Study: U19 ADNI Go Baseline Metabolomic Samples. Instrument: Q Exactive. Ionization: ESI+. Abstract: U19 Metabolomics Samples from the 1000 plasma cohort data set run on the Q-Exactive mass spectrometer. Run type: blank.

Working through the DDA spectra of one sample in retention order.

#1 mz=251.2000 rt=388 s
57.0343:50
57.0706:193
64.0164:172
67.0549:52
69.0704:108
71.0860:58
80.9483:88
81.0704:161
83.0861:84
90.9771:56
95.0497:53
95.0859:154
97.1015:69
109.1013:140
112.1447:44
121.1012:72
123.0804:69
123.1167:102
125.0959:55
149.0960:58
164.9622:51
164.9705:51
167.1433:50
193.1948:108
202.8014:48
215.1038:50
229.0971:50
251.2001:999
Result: Ion formula C16H27O2+; adduct and structure open. Confidence 0.91.
Assigned peaks: 251.2001 C16H27O2+ (precursor); 193.1948 C14H25+ (loss of C2H2O2); 167.1433 C11H19O+ (loss of C5H8O); 149.0960 C10H13O+ (loss of C6H14O); 125.0959 C8H13O+ (loss of C8H14O); 123.1167 C9H15+ (loss of C7H12O2); 123.0804 C8H11O+ (loss of C8H16O); 121.1012 C9H13+ (loss of C7H14O2); 109.1013 C8H13+ (loss of C8H14O2); 97.1015 C7H13+ (loss of C9H14O2); 95.0859 C7H11+ (loss of C9H16O2); 95.0497 C6H7O+ (loss of C10H20O); 83.0861 C6H11+ (loss of C10H16O2); 81.0704 C6H9+ (loss of C10H18O2); 71.0860 C5H11+ (loss of C11H16O2); 69.0704 C5H9+ (loss of C11H18O2); 67.0549 C5H7+ (loss of C11H20O2); 57.0706 C4H9+ (loss of C12H18O2); 57.0343 C3H5O+ (loss of C13H22O)

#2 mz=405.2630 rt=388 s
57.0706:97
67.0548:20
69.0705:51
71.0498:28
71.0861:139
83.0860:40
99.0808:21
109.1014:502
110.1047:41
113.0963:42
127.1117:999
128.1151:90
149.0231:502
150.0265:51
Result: C24H37O5+; most likely C24H36O5 as [M+H]+. No structure assigned. Confidence 0.96.
Assigned peaks: 149.0231 C8H5O3+; 127.1117 C8H15O+; 113.0963 C7H13O+; 109.1014 C8H13+; 83.0860 C6H11+; 71.0861 C5H11+; 69.0705 C5H9+; 57.0706 C4H9+

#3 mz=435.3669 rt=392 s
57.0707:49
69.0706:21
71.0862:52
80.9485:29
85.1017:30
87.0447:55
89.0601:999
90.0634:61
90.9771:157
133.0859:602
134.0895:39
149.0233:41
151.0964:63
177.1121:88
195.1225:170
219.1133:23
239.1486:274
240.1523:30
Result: C24H51O6+; most likely C24H50O6 as [M+H]+. No structure assigned. Confidence 0.94.
Candidates for C24H50O6 [M+H]+, with the chance of each: CCCCCCCCCCCCCCOCCOCCOCCOCCOCCO: 0.53; something else: 0.47
Assigned peaks: 239.1486 C10H23O6+ (loss of C14H28); 195.1225 C8H19O5+; 151.0964 C6H15O4+; 87.0447 C4H7O2+; 71.0862 C5H11+; 57.0707 C4H9+

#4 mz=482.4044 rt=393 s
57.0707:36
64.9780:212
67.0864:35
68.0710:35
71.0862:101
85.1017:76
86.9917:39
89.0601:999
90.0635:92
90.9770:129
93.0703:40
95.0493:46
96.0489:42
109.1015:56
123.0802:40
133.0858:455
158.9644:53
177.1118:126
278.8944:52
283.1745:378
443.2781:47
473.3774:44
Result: C25H56NO7+; most likely C25H52O7 as [M+NH4]+. No structure assigned. Class: Organooxygen compounds. Confidence 0.93.
Candidates for C25H52O7 [M+NH4]+, with the chance of each: CCCCCCCCCCCCCOCCOCCOCCOCCOCCOCCO: 0.30; CC(C)CCCCCCCCCCOCCOCCOCCOCCOCCOCCO: 0.11; something else: 0.59
Assigned peaks: 123.0802 C8H11O+; 109.1015 C8H13+; 95.0493 C6H7O+; 93.0703 C7H9+; 85.1017 C6H13+; 71.0862 C5H11+

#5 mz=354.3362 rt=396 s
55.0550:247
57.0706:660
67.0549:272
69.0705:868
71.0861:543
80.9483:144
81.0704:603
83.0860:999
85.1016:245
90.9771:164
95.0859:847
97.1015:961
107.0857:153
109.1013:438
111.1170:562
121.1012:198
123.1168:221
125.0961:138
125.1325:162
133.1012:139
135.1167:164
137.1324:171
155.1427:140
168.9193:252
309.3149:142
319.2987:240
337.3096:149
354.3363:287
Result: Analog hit: FA 22:1 amide | [M+H]+ | delta +15.9949 | +O. Formula C22H43NO2, [M+H]+. The formula is firmer than the structure.
Assigned peaks: 354.3363 C22H44NO2+ (precursor); 337.3096 C22H41O2+ (loss of NH3); 137.1324 C10H17+; 135.1167 C10H15+; 125.1325 C9H17+; 125.0961 C8H13O+; 123.1168 C9H15+; 121.1012 C9H13+; 111.1170 C8H15+; 109.1013 C8H13+; 107.0857 C8H11+; 97.1015 C7H13+; 95.0859 C7H11+; 85.1016 C6H13+; 83.0860 C6H11+; 81.0704 C6H9+; 71.0861 C5H11+; 69.0705 C5H9+; 67.0549 C5H7+; 57.0706 C4H9+; 55.0550 C4H7+

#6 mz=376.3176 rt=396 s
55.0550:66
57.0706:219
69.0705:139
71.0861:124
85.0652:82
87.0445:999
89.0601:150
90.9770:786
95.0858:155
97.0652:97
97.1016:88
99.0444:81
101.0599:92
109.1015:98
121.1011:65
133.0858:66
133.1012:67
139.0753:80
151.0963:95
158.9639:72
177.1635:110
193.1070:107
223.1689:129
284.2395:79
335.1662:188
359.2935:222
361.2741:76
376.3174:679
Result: Ion formula C22H43NNaO2+; adduct and structure open. This ion alone may not settle the call. Confidence 0.98.
Assigned peaks: 376.3174 C22H43NNaO2+ (precursor); 359.2935 C22H40NaO2+ (loss of NH3); 223.1689 C14H23O2+ (loss of C8H20NNa); 177.1635 C13H21+ (loss of C9H22NNaO2); 139.0753 C8H11O2+; 133.1012 C10H13+; 121.1011 C9H13+; 109.1015 C8H13+; 101.0599 C5H9O2+; 99.0444 C5H7O2+; 97.1016 C7H13+; 97.0652 C6H9O+; 95.0858 C7H11+; 87.0445 C4H7O2+; 85.0652 C5H9O+; 71.0861 C5H11+; 69.0705 C5H9+; 57.0706 C4H9+; 55.0550 C4H7+

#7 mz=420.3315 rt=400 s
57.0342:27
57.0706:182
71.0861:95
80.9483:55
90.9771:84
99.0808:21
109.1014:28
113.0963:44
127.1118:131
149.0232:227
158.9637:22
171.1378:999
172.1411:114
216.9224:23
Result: C22H46NO6+; most likely C22H42O6 as [M+NH4]+. No structure assigned. Confidence 0.95.
Candidates for C22H42O6 [M+NH4]+, with the chance of each: 2-[2-(2-octanoyloxyethoxy)ethoxy]ethyl octanoate, CCCCCCCC(=O)OCCOCCOCCOC(=O)CCCCCCC: 0.19; Triethylene glycol bis(2-ethylhexanoate), CCCCC(CC)C(=O)OCCOCCOCCOC(=O)C(CC)CCCC: 0.04; something else: 0.77
Assigned peaks: 171.1378 C10H19O2+; 127.1118 C8H15O+; 113.0963 C7H13O+; 71.0861 C5H11+; 57.0706 C4H9+

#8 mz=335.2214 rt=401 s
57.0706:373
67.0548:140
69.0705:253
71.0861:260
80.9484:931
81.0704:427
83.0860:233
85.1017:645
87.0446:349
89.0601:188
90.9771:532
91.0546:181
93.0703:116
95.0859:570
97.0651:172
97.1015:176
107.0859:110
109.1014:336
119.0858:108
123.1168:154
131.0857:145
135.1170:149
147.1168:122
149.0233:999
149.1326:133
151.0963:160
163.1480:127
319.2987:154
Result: C20H31O4+; most likely C20H30O4 as [M+H]+. No structure assigned. Confidence 0.92.
Assigned peaks: 163.1480 C12H19+ (loss of C8H12O4); 151.0963 C6H15O4+ (loss of C14H16); 149.1326 C11H17+ (loss of C9H14O4); 149.0233 C8H5O3+ (loss of C12H26O); 147.1168 C11H15+ (loss of C9H16O4); 135.1170 C10H15+; 131.0857 C10H11+; 123.1168 C9H15+; 119.0858 C9H11+; 109.1014 C8H13+; 107.0859 C8H11+; 97.1015 C7H13+; 97.0651 C6H9O+; 95.0859 C7H11+; 93.0703 C7H9+; 91.0546 C7H7+; 87.0446 C4H7O2+; 85.1017 C6H13+; 83.0860 C6H11+; 81.0704 C6H9+; 71.0861 C5H11+; 69.0705 C5H9+; 67.0548 C5H7+; 57.0706 C4H9+

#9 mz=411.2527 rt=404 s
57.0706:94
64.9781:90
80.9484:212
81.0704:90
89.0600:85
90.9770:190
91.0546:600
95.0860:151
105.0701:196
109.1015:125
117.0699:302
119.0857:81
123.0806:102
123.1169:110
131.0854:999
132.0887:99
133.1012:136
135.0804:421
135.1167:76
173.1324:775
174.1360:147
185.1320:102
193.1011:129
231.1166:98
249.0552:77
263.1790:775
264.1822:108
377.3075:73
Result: C26H35O4+; most likely C26H34O4 as [M+H]+. No structure assigned. Confidence 0.95.
Assigned peaks: 263.1790 C20H23+ (loss of C6H12O4); 193.1011 C15H13+; 185.1320 C14H17+; 173.1324 C13H17+; 135.1167 C10H15+; 135.0804 C9H11O+; 133.1012 C10H13+; 131.0854 C10H11+; 123.1169 C9H15+; 123.0806 C8H11O+; 119.0857 C9H11+; 117.0699 C9H9+; 109.1015 C8H13+; 105.0701 C8H9+; 95.0860 C7H11+; 91.0546 C7H7+; 81.0704 C6H9+; 57.0706 C4H9+

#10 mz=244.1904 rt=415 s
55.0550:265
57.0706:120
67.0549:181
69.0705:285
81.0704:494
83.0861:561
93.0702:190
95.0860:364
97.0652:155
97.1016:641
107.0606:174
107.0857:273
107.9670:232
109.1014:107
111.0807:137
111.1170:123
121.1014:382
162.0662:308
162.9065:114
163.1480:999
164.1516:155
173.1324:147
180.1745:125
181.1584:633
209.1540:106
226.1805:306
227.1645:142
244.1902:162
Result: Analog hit: Brassylic acid | O=C(O)CCCCCCCCCCCC(=O)O | [M+H]+ | delta -0.9840 | +HN -O. Likely C13H25NO3, observed as [M+H]+. Treat the relationship as a lead only.
Assigned peaks: 244.1902 C13H26NO3+ (precursor); 227.1645 C13H23O3+ (loss of NH3); 226.1805 C13H24NO2+ (loss of H2O); 209.1540 C13H21O2+ (loss of H2O + NH3); 181.1584 C12H21O+ (loss of CH5NO2); 180.1745 C12H22N+ (loss of CH2O2 + H2O); 173.1324 C13H17+ (loss of H9NO3); 163.1480 C12H19+ (loss of CH7NO3); 121.1014 C9H13+ (loss of C4H13NO3); 111.0807 C7H11O+ (loss of C6H15NO2); 109.1014 C8H13+ (loss of C5H13NO3); 107.0857 C8H11+ (loss of C5H15NO3); 97.1016 C7H13+ (loss of C6H13NO3); 97.0652 C6H9O+ (loss of C7H17NO2); 95.0860 C7H11+ (loss of C6H15NO3); 93.0702 C7H9+ (loss of C6H17NO3); 83.0861 C6H11+ (loss of C7H15NO3); 81.0704 C6H9+ (loss of C7H17NO3); 69.0705 C5H9+ (loss of C8H17NO3); 67.0549 C5H7+ (loss of C8H19NO3); 57.0706 C4H9+ (loss of C9H17NO3); 55.0550 C4H7+ (loss of C9H19NO3)

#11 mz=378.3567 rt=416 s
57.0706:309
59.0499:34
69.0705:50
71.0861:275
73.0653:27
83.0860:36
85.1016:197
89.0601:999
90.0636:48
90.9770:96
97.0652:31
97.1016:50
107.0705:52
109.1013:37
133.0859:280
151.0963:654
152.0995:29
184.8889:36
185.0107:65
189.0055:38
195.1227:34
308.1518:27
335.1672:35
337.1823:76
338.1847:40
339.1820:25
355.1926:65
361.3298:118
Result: C21H48NO4+; most likely C21H44O4 as [M+NH4]+. No structure assigned. Confidence 0.96.
Candidates for C21H44O4 [M+NH4]+, with the chance of each: 2-[2-(2-pentadecoxyethoxy)ethoxy]ethanol, CCCCCCCCCCCCCCCOCCOCCOCCO: 0.30; something else: 0.70
Assigned peaks: 151.0963 C6H15O4+; 107.0705 C4H11O3+; 97.1016 C7H13+; 85.1016 C6H13+; 71.0861 C5H11+; 69.0705 C5H9+; 57.0706 C4H9+

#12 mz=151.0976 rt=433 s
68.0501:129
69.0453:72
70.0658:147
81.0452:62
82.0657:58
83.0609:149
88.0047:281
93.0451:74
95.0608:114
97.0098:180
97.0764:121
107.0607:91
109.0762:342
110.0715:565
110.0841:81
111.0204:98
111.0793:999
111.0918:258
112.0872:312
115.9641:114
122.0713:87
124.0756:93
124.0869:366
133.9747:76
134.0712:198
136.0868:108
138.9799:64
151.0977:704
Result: Ion formula C7H11N4+; adduct and structure open. Confidence 0.99.
Assigned peaks: 151.0977 C7H11N4+ (precursor); 134.0712 C7H8N3+ (loss of NH3); 124.0869 C6H10N3+ (loss of HCN); 122.0713 C6H8N3+ (loss of CH3N); 112.0872 C5H10N3+ (loss of C2HN); 111.0918 C6H11N2+ (loss of CN2); 110.0715 C5H8N3+ (loss of C2H3N); 109.0762 C6H9N2+ (loss of CH2N2); 107.0607 C6H7N2+ (loss of CH4N2); 97.0764 C5H9N2+ (loss of C2H2N2); 95.0608 C5H7N2+ (loss of C2H4N2); 93.0451 C5H5N2+ (loss of C2H6N2); 83.0609 C4H7N2+ (loss of C3H4N2); 82.0657 C5H8N+ (loss of C2H3N3); 81.0452 C4H5N2+ (loss of C3H6N2); 70.0658 C4H8N+ (loss of C3H3N3); 69.0453 C3H5N2+ (loss of C4H6N2); 68.0501 C4H6N+ (loss of C3H5N3)
